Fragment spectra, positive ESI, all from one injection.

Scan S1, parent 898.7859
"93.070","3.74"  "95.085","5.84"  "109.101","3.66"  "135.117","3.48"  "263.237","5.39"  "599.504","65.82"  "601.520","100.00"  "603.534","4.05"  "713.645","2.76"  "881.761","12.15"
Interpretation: triacylglycerol; TG 54:5; C57H100O6; [M+NH4]+. Observed at 822 s.
Annotated peaks: 95.085 C7H11+; 263.237 C18H31O+; 599.504 C39H67O4+; 601.520 C39H69O4+; 603.534 C39H71O4+; 881.761 C57H101O6+ loss of NH3

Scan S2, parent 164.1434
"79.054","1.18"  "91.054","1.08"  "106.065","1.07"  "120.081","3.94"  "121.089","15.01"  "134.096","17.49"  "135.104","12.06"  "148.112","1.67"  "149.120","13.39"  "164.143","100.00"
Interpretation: Ion C11H18N+, likely [M+H]+ of C11H17N; structure open. Class: Pyridines and derivatives. Observed at 851 s.
Annotated peaks: 79.054 C6H7+ loss of C5H11N; 91.054 C7H7+ loss of C4H11N; 106.065 C7H8N+ loss of C4H10; 120.081 C8H10N+ loss of C3H8; 121.089 C8H11N+•; 134.096 C9H12N+ loss of C2H6; 135.104 C9H13N+•; 148.112 C10H14N+ loss of CH4; 149.120 C10H15N+•; 164.143 C11H18N+ (precursor)

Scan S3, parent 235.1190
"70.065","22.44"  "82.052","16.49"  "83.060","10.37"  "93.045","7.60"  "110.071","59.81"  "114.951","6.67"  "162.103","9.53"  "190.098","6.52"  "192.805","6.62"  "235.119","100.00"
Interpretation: Formula C11H14N4O2, ion [M+H]+. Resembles Cyclo(his-pro) (O=C1NC(Cc2cnc[nH]2)C(=O)N2CCCC12) but not peak for peak; possibly an isomer. (Organic acids and derivatives > Carboxylic acids and derivatives). Observed at 1082 s.
Annotated peaks: 70.065 C4H8N+; 83.060 C4H7N2+; 93.045 C5H5N2+; 110.071 C5H8N3+; 162.103 C9H12N3+ loss of C2H3NO2; 235.119 C11H15N4O2+ (precursor)

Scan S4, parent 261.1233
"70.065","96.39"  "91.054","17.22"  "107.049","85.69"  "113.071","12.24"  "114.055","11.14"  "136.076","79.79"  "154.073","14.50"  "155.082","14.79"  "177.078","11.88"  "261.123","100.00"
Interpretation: C14H16N2O3, [M+H]+: cyclo(tyrosyl-prolyl) or an isomer (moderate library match). c1cc(CC2N=C(O)C3CCCN3C2=O)ccc1O. Compound class: Organic acids and derivatives > Carboxylic acids and derivatives. Observed at 1161 s.
Annotated peaks: 70.065 C4H8N+; 107.049 C7H7O+; 113.071 C5H9N2O+; 136.076 C8H10NO+; 154.073 C7H10N2O2+•; 155.082 C7H11N2O2+; 261.123 C14H17N2O3+ (precursor)

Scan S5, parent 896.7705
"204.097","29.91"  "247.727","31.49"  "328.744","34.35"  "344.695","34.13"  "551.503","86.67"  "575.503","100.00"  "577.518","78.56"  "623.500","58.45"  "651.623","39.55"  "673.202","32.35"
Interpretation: [M+NH4]+ of TG 54:6, C57H98O6 (rule-based lipid annotation). Only the total of carbons and double bonds is known. Observed at 943 s.
Annotated peaks: 551.503 C35H67O4+; 575.503 C37H67O4+; 577.518 C37H69O4+

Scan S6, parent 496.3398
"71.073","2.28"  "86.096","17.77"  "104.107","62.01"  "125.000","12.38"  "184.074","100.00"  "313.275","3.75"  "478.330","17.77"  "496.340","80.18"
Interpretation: LPC 16:0, C24H50NO7P, [M+H]+; lysophosphatidylcholine by its class-specific fragments. Observed at 687 s.
Annotated peaks: 86.096 C5H12N+; 104.107 C5H14NO+; 125.000 C2H6O4P+; 184.074 C5H15NO4P+; 478.330 C24H49NO6P+ loss of H2O; 496.340 C24H51NO7P+ (precursor)

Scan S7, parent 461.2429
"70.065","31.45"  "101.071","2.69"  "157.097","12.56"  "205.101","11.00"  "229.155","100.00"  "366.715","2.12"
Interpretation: The ion is C20H37N4O6S+. Class: Carboxylic acids and derivatives. Observed at 833 s.
Annotated peaks: 70.065 C4H8N+; 157.097 C7H13N2O2+; 229.155 C11H21N2O3+

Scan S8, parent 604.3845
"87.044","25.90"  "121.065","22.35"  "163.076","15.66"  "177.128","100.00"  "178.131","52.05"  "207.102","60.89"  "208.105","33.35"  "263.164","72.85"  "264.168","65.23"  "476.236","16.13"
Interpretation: Cc1cc(CCC(=O)OCCOCCOCCOC(=O)CCc2cc(C)c(O)c(C(C)(C)C)c2)cc(C(C)(C)C)c1O or a close isomer (C34H50O8, [M+NH4]+). Class: Benzene and substituted derivatives. Observed at 719 s.
Structure candidates for C34H50O8 [M+NH4]+, most likely first: Cc1cc(CCC(=O)OCCOCCOCCOC(=O)CCc2cc(C)c(O)c(C(C)(C)C)c2)cc(C(C)(C)C)c1O, p=0.45; not listed, p=0.55
Annotated peaks: 87.044 C4H7O2+; 121.065 C8H9O+; 163.076 C10H11O2+; 177.128 C12H17O+; 207.102 C12H15O3+; 263.164 C16H23O3+

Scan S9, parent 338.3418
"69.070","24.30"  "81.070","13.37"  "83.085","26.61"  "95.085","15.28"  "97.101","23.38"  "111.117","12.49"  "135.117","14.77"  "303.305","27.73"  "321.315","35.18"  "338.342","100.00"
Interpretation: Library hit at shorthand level: FA 22:1 amide | C22H43NO | [M+H]+. The chain is known only by its carbons and double bonds. Compound class: fatty acid amide. Observed at 865 s.
Annotated peaks: 69.070 C5H9+; 81.070 C6H9+; 83.085 C6H11+; 95.085 C7H11+; 97.101 C7H13+; 111.117 C8H15+; 135.117 C10H15+; 303.305 C22H39+ loss of H2O + NH3; 321.315 C22H41O+ loss of NH3; 338.342 C22H44NO+ (precursor)

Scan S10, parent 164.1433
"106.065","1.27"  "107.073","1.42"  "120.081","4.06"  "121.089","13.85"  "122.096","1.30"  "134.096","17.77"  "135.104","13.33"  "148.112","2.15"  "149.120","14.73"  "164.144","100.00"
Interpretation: Ion C11H18N+, likely [M+H]+ of C11H17N; structure open. Class: Pyridines and derivatives. Observed at 895 s.
Annotated peaks: 106.065 C7H8N+ loss of C4H10; 120.081 C8H10N+ loss of C3H8; 121.089 C8H11N+•; 122.096 C8H12N+ loss of C3H6; 134.096 C9H12N+ loss of C2H6; 135.104 C9H13N+•; 148.112 C10H14N+ loss of CH4; 149.120 C10H15N+•; 164.144 C11H18N+ (precursor)

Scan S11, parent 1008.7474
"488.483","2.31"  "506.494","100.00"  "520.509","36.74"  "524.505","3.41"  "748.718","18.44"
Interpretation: Unknown. Observed at 824 s.

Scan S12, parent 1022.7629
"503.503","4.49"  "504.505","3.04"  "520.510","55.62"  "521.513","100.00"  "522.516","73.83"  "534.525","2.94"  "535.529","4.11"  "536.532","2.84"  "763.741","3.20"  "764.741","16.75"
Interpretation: No confident match or formula. Observed at 957 s.

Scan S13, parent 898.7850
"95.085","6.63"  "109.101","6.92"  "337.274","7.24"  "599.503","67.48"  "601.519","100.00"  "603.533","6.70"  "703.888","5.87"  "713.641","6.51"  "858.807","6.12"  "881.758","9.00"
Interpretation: Level 3: TG 54:5 | C57H100O6 | [M+NH4]+. Sum composition; the individual chains are not resolved. Observed at 772 s.
Annotated peaks: 95.085 C7H11+; 109.101 C8H13+; 337.274 C21H37O3+; 599.503 C39H67O4+; 601.519 C39H69O4+; 603.533 C39H71O4+; 881.758 C57H101O6+ loss of NH3

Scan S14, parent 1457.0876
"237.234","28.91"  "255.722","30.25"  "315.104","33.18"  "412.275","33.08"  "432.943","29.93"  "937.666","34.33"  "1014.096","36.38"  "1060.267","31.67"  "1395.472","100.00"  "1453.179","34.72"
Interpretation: No annotation. Observed at 1063 s.

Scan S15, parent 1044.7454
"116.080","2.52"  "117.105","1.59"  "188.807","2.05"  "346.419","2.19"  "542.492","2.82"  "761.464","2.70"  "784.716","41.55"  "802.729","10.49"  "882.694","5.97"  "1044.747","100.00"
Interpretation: Unknown. Observed at 1006 s.

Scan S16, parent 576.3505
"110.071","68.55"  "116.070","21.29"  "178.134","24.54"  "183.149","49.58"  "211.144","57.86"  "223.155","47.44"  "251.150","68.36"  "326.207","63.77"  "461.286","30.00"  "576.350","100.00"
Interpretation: Ion C28H46N7O6+, likely [M+H]+ of C28H45N7O6; structure open. Class: Polypeptides. Observed at 1053 s.
Structure candidates for C28H45N7O6 [M+H]+, most likely first: CC(C)CC(NC(=O)C1CCCN1C(=O)C(CC(C)C)NC(=O)C(N)Cc1cnc[nH]1)C(=O)N1CCCC1C(=O)O, p=0.13; CCC(C)C(NC(=O)C1CCCN1C(=O)C(NC(=O)C(N)Cc1cnc[nH]1)C(C)CC)C(=O)N1CCCC1C(=O)O (in silico), p=0.04; CCC(C)C(NC(=O)C(N)Cc1cnc[nH]1)C(=O)N1CCCC1C(=O)NC(CC(C)C)C(=O)N1CCCC1C(=O)O (in silico), p=0.03; not listed, p=0.80
Annotated peaks: 110.071 C5H8N3+; 116.070 C5H10NO2+; 178.134 C10H16N3+; 183.149 C10H19N2O+; 211.144 C11H19N2O2+; 223.155 C11H19N4O+; 251.150 C12H19N4O2+; 326.207 C16H28N3O4+; 461.286 C23H37N6O4+; 576.350 C28H46N7O6+ (precursor)

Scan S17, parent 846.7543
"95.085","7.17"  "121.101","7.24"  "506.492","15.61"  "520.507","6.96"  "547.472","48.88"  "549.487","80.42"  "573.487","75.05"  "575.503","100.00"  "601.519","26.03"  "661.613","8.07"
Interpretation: triacylglycerol; TG 50:3; C53H96O6; [M+NH4]+. Observed at 852 s.
Annotated peaks: 95.085 C7H11+; 121.101 C9H13+; 506.492 C33H64NO2+; 520.507 C34H66NO2+; 547.472 C35H63O4+; 549.487 C35H65O4+; 573.487 C37H65O4+; 575.503 C37H67O4+; 601.519 C39H69O4+; 661.613 C43H81O4+

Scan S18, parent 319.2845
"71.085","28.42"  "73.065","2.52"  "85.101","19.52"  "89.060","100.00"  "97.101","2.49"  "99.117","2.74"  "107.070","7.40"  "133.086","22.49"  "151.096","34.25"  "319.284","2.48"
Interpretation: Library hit: Triethylene Glycol Monododecyl Ether; C18H38O4; [M+H]+; CCCCCCCCCCCCOCCOCCOCCO. Branching and double-bond position are not determined by this spectrum. Observed at 748 s.
Annotated peaks: 71.085 C5H11+; 73.065 C4H9O+; 85.101 C6H13+; 97.101 C7H13+; 99.117 C7H15+; 107.070 C4H11O3+; 151.096 C6H15O4+; 319.284 C18H39O4+ (precursor)

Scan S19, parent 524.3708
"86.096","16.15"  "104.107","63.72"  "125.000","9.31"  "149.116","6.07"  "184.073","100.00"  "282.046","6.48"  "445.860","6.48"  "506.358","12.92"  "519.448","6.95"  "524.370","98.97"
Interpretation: LPC 18:0, C26H54NO7P, [M+H]+; lysophosphatidylcholine by its class-specific fragments. Observed at 746 s.
Annotated peaks: 86.096 C5H12N+; 104.107 C5H14NO+; 125.000 C2H6O4P+; 184.073 C5H15NO4P+; 524.370 C26H55NO7P+ (precursor)

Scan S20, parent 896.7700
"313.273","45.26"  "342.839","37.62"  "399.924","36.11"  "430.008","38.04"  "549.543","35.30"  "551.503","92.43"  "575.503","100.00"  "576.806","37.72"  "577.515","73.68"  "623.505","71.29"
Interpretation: Level 3: TG 54:6 | C57H98O6 | [M+NH4]+. Sum composition; the individual chains are not resolved. Observed at 967 s.
Annotated peaks: 313.273 C19H37O3+; 551.503 C35H67O4+; 575.503 C37H67O4+

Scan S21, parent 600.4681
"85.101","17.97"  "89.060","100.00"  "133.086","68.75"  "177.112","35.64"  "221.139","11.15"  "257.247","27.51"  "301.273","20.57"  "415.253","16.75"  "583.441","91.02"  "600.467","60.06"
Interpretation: Level 3: C30H62O10 | [M+NH4]+ | Polidocanol or isomer | CCCCCCCCCCCCOCCOCCOCCOCCOCCOCCOCCOCCOCCO Chain, branch and double-bond positions are not determined. Belongs to Organooxygen compounds. Observed at 686 s.
Annotated peaks: 85.101 C6H13+; 89.060 C4H9O2+; 133.086 C6H13O3+; 177.112 C8H17O4+; 221.139 C10H21O5+; 257.247 C16H33O2+; 301.273 C18H37O3+; 415.253 C18H39O10+; 583.441 C30H63O10+ loss of NH3; 600.467 C30H66NO10+ (precursor)

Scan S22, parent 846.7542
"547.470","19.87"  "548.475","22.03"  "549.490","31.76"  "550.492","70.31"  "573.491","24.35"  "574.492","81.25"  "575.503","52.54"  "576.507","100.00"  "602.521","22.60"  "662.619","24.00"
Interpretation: [M+NH4]+ of TG 50:3, C53H96O6 (rule-based lipid annotation). Observed at 880 s.
Annotated peaks: 547.470 C35H63O4+; 575.503 C37H67O4+

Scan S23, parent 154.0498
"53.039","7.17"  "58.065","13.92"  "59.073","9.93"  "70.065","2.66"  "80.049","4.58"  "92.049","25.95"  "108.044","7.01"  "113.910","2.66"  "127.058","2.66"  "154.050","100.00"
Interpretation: Ion C7H8NO3+, likely [M+H]+ of C7H7NO3; structure open. Observed at 701 s.
Annotated peaks: 53.039 C4H5+; 70.065 C4H8N+ loss of C3O3; 80.049 C5H6N+ loss of C2H2O3; 92.049 C6H6N+ loss of CH2O3; 108.044 C6H6NO+ loss of CH2O2; 154.050 C7H8NO3+ (precursor)

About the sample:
Species: Bifidobacterium longum
Mass spectrometer: Orbitrap Fusion Lumos
Preparation in this study: Culture extracted with methanol-water (4:1); reverse-phase C18 LC-MS, positive electrospray, Orbitrap Fusion Lumos.
This injection: method: C18 reverse phase, positive ESI, Orbitrap Fusion Lumos; time: 8 hours; treatment: GR-7 (bile salt hydrolase inhibitor) with cholic acid and deoxycholic acid; material: culture; extract: methanol-water (4:1)
Data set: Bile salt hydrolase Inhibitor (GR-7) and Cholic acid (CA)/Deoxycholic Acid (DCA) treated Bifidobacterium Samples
